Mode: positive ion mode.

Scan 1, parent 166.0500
84.960 9
95.049 126 C6H7O+ (loss of C2HNO2)
96.053 9
107.037 5
110.060 60 C6H8NO+ (loss of C2O2)
122.060 112 C7H8NO+ (loss of CO2)
123.044 138 C7H7O2+ (loss of HNCO)
124.047 13
138.055 32 C7H8NO2+ (loss of CO)
141.055 22
151.027 31 C7H5NO3+•
166.050 999 precursor
[M+H]+ of C8H7NO3. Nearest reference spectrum Coixol, COc1ccc2[nH]c(=O)oc2c1; the fit is partial, so an isomer is as likely. Class: Benzoxazoles. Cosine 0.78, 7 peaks. RT = 2.1 min

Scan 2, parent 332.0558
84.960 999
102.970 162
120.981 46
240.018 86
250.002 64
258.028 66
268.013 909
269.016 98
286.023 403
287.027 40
Unknown. RT = 2.6 min

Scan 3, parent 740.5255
79.055 191 C6H7+
81.070 479 C6H9+
83.086 56 C6H11+
91.055 52 C7H7+
93.071 195 C7H9+
95.086 471 C7H11+
97.102 75 C7H13+
107.086 92 C8H11+
109.102 300
121.102 97 C9H13+
123.118 63 C9H15+
137.133 55 C10H17+
147.117 44 C11H15+
263.239 57
306.277 379
307.287 93
337.279 181
551.513 282
599.504 999 C39H67O4+ (loss of C2H8NO4P)
600.506 581
601.525 101
626.559 49
[M+H]+ of PE 36:4, C41H74NO8P (rule-based lipid annotation). RT = 3.6 min

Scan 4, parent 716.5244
81.070 255 C6H9+
83.086 97 C6H11+
85.102 42 C6H13+
95.086 287 C7H11+
97.102 72 C7H13+
109.101 155 C8H13+
123.118 94
575.504 999 C37H67O4+ (loss of C2H8NO4P)
576.507 497
577.514 38
Fragments are those of a phosphatidylethanolamine. Mass fits PE 34:2, C39H74NO8P, as [M+H]+. Sum composition; the individual chains are not resolved. RT = 3.7 min

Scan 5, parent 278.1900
84.081 69 C5H10N+ (loss of C15H14)
91.054 298 C7H7+ benzyl/tropylium
92.058 22
105.070 240 C8H9+ (loss of C12H15N)
106.073 24
117.070 226 C9H9+ (loss of C11H15N)
118.073 25
129.070 26 C10H9+ (loss of C10H15N)
141.070 12 C11H9+ (loss of C9H15N)
155.085 73 C12H11+ (loss of C8H13N)
178.078 25
179.085 33 C14H11+ (loss of C6H13N)
191.085 126 C15H11+ (loss of C5H13N)
192.089 27
193.101 12 C15H13+ (loss of C5H11N)
204.093 19
205.101 60 C16H13+ (loss of C4H11N)
218.109 60 C17H14+•
219.113 15
233.132 383 C18H17+ (loss of C2H7N)
234.136 88
278.190 999 precursor
[M+H]+, C20H23N, CN(C)CCC=C1c2ccccc2CCc2ccccc21, Amitriptyline [level 2] Regioisomers cannot be ruled out by MS2. (Benzenoids / Dibenzocycloheptenes). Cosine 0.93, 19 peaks. RT = 3.8 min

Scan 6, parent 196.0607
95.049 25 C6H7O+ (loss of C3H3NO3)
108.044 20 C6H6NO+ (loss of C3H4O3)
110.036 24
113.964 77
122.060 52 C7H8NO+ (loss of C2H2O3)
123.044 44 C7H7O2+ (loss of C2H3NO2)
131.974 36
135.031 23
136.039 40 C7H6NO2+ (loss of C2H4O2)
137.047 234 C7H7NO2+•
138.050 19
139.063 32
140.071 216 C7H10NO2+ (loss of C2O2)
145.029 27
150.055 381 C8H8NO2+ (loss of CH2O2)
151.059 37
177.054 32
178.050 482 C9H8NO3+ (loss of H2O)
179.053 64
179.107 36
181.037 88 C8H7NO4+•
196.061 999 precursor
Likely formula C9H9NO4 ([M+H]+, ion C9H10NO4+). RT = 2.5 min.
Chance of each structure for C9H9NO4 [M+H]+: 5,6-dimethoxy-1H-2,1-benzoxazol-3-one, COc1cc2[nH]oc(=O)c2cc1OC (8%) | 5,6-dimethoxy-3H-1,3-benzoxazol-2-one, COc1cc2[nH]c(=O)oc2cc1OC (6%) | 2-Hydroxy-6,7-dimethoxybenzoxazole, COc1ccc2[nH]c(=O)oc2c1OC (6%) | none of these (80%)

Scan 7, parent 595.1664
85.029 300 C4H5O2+
129.056 55 C6H9O3+
287.059 165
299.055 965 C16H11O6+
300.058 198
311.060 121 C10H15O11+
323.060 129 C11H15O11+
325.070 190 C18H13O6+
327.053 58
329.065 232 C17H13O7+
339.055 56 C11H15O12+
339.092 125 C12H19O11+
353.072 109 C12H17O12+
367.081 445 C20H15O7+
369.066 105 C12H17O13+
395.076 739
396.086 169 C21H16O8+•
413.087 999 C21H17O9+ (loss of C6H14O6)
414.090 282
431.097 810 C21H19O10+ (loss of C6H12O5)
432.102 189
449.108 202 C21H21O11+ (loss of C6H10O4)
The ion is C27H31O15+. RT = 2.9 min

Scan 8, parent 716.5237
79.055 50
81.070 369 C6H9+
83.086 58 C6H11+
93.071 58
95.087 345 C7H11+
109.102 63
123.118 44 C9H15+
126.098 45
197.945 52
270.290 46
374.402 48
508.366 56
535.806 54
575.503 999 C37H67O4+ (loss of C2H8NO4P)
576.506 472
577.525 59
Level 3: PE 34:2 | C39H74NO8P | [M+H]+. RT = 3.5 min

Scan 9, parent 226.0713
95.049 126
110.060 133 C6H8NO+ (loss of C4H4O4)
122.060 94 C7H8NO+ (loss of C3H4O4)
123.044 114
138.055 83 C7H8NO2+ (loss of C3H4O3)
151.026 52
166.050 999 C8H8NO3+ (loss of C2H4O2)
167.053 113
Level 3: C10H11NO5 | [M+H]+ | HDMBOA or isomer | COc1ccc2c(c1)OC(O)C(=O)N2OC. (Organoheterocyclic compounds / Benzoxazines). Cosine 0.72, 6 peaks. RT = 2.3 min

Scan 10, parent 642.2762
85.029 89 C4H5O2+
93.070 38
97.029 30
121.065 97 C8H9O+
127.039 39
145.050 43 C6H9O4+
149.060 375 C9H9O2+
150.063 42
177.055 81 C10H9O3+
181.086 535 C10H13O3+
182.090 70
193.086 85 C11H13O3+
209.081 999 C11H13O4+
210.085 181
371.134 49 C17H23O9+
Likely formula C30H40O14 ([M+NH4]+, ion C30H44NO14+). RT = 2.2 min

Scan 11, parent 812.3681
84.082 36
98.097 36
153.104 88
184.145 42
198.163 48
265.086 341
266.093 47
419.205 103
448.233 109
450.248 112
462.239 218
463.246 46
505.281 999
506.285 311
Unknown. RT = 2.5 min

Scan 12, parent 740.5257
79.055 90 C6H7+
81.070 504 C6H9+
83.086 67 C6H11+
88.914 48
93.070 72 C7H9+
95.086 439 C7H11+
105.071 47
107.086 52 C8H11+
109.101 288 C8H13+
119.087 47
121.102 87
123.118 69 C9H15+
147.046 50
306.283 256
337.278 93
551.505 333 C35H67O4+ (loss of C6H8NO4P)
552.514 70 C38H66NO+ (loss of C3H9O7P)
571.056 53
598.508 57
599.502 999 C39H67O4+ (loss of C2H8NO4P)
600.507 555
601.521 87 C39H69O4+ (loss of C2H6NO4P)
phosphatidylethanolamine; PE 36:4; C41H74NO8P; [M+H]+. RT = 3.9 min

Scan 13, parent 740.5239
79.055 71 C6H7+
81.070 657 C6H9+
83.086 102 C6H11+
85.102 60 C6H13+
91.055 54 C7H7+
93.071 91 C7H9+
95.086 549 C7H11+
105.071 69 C8H9+
107.086 149 C8H11+
109.102 298
121.102 67
123.118 79 C9H15+
133.102 58 C10H13+
135.118 61
205.048 119 C4H14O7P+
306.279 481 C20H36NO+
337.277 89
551.505 371 C35H67O4+ (loss of C6H8NO4P)
552.511 92
599.503 999 C39H67O4+ (loss of C2H8NO4P)
600.506 783
601.520 78 C39H69O4+ (loss of C2H6NO4P)
Fragments are those of a phosphatidylethanolamine. Mass fits PE 36:4, C41H74NO8P, as [M+H]+. RT = 3.7 min

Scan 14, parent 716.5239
79.055 31
81.070 295 C6H9+
83.086 56 C6H11+
85.102 42 C6H13+
93.071 50 C7H9+
95.086 295 C7H11+
107.086 46 C8H11+
109.102 162
123.118 61
133.101 30
140.069 41
306.285 45
575.504 999 C37H67O4+ (loss of C2H8NO4P)
576.507 539
577.518 37
655.198 38
[M+H]+ of PE 34:2, C39H74NO8P (rule-based lipid annotation). Sum composition; the individual chains are not resolved. RT = 3.6 min

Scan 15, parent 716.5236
79.055 33
81.070 307 C6H9+
83.086 91 C6H11+
85.102 50 C6H13+
93.071 50 C7H9+
95.086 266 C7H11+
97.102 80 C7H13+
109.101 154 C8H13+
123.118 84
133.102 31
137.134 34
147.045 51
263.240 35
306.283 41
313.279 31
447.351 38
575.504 999 C37H67O4+ (loss of C2H8NO4P)
576.506 549
577.524 117
PE 34:2, C39H74NO8P, [M+H]+; phosphatidylethanolamine by its class-specific fragments. RT = 3.9 min

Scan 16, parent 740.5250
79.055 48 C6H7+
81.070 543 C6H9+
83.086 88 C6H11+
93.070 103 C7H9+
95.086 492 C7H11+
107.087 67
109.102 118 C8H13+
119.087 71 C9H11+
121.102 65 C9H13+
123.118 91 C9H15+
133.102 62 C10H13+
306.277 362 C20H36NO+
307.286 93
337.278 220 C24H35N+•
348.993 56
436.029 53
466.043 65
551.511 260
552.513 82
599.502 999 C39H67O4+ (loss of C2H8NO4P)
600.507 696
720.235 71
phosphatidylethanolamine; PE 36:4; C41H74NO8P; [M+H]+. RT = 3.5 min

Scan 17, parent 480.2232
93.034 115 C6H5O+
106.041 86
121.065 141 C8H9O+
125.060 72 C7H9O2+
149.060 398 C9H9O2+
150.063 40
153.091 131 C9H13O2+
177.055 347 C10H9O3+
178.058 38
181.086 276 C10H13O3+
182.090 40
209.081 999 C11H13O4+
210.085 149
Likely formula C24H30O9 ([M+NH4]+, ion C24H34NO9+). RT = 2.5 min

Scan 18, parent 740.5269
79.055 88 C6H7+
81.070 479 C6H9+
85.063 52
91.055 54 C7H7+
93.070 203 C7H9+
95.087 364 C7H11+
99.014 54
107.086 64 C8H11+
109.102 87 C8H13+
123.118 76 C9H15+
133.102 88 C10H13+
306.284 354
307.286 80
337.277 124 C24H35N+•
551.513 99
552.509 82
599.502 999 C39H67O4+ (loss of C2H8NO4P)
600.510 409 C35H71NO4P+ (loss of C6H4O4)
Lipid: PE 36:4 (C41H74NO8P, [M+H]+). RT = 3.5 min

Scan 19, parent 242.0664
110.036 82
123.044 118 C7H7O2+ (loss of C3H5NO4)
125.060 116 C7H9O2+ (loss of C3H3NO4)
136.039 84 C7H6NO2+ (loss of C3H6O4)
137.047 434 C7H7NO2+•
138.055 151 C7H8NO2+ (loss of C3H4O4)
152.071 52 C8H10NO2+ (loss of C2H2O4)
153.042 75
153.055 212 C8H9O3+ (loss of C2H3NO3)
164.034 68 C8H6NO3+ (loss of C2H6O3)
165.042 62
166.014 135 C7H4NO4+ (loss of C3H8O2)
166.050 283 C8H8NO3+ (loss of C2H4O3)
168.065 49 C8H10NO3+ (loss of C2H2O3)
179.058 193 C9H9NO3+•
180.029 64 C8H6NO4+ (loss of C2H6O2)
181.037 440 C8H7NO4+•
182.040 47
196.060 919 C9H10NO4+ (loss of CH2O2)
197.064 111
224.055 999 C10H10NO5+ (loss of H2O)
225.059 154
The ion is C10H12NO6+. RT = 2.1 min

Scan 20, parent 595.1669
85.029 300 C4H5O2+
287.055 176 C15H11O6+
299.054 999 C16H11O6+
300.058 204
311.054 166 C17H11O6+
313.070 90 C17H13O6+
323.054 154 C18H11O6+
325.070 207 C18H13O6+
329.065 239 C17H13O7+
339.053 76
339.092 161 C12H19O11+
353.066 173 C19H13O7+
367.081 389 C20H15O7+
368.084 102
369.059 91 C19H13O8+
395.076 753
396.079 210
413.087 953 C21H17O9+ (loss of C6H14O6)
414.090 241
431.097 740 C21H19O10+ (loss of C6H12O5)
432.100 210
449.107 180 C21H21O11+ (loss of C6H10O4)
The ion is C27H31O15+. RT = 2.7 min

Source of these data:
Source: Zea mays
Mass spectrometer: Q-Exactive
Preparation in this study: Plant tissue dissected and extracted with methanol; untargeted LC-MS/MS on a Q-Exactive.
Sample: treatment: untreated control; extract: methanol; material: corn plant tissue
Dataset: Corn-Bacillus Interaction V
Tags: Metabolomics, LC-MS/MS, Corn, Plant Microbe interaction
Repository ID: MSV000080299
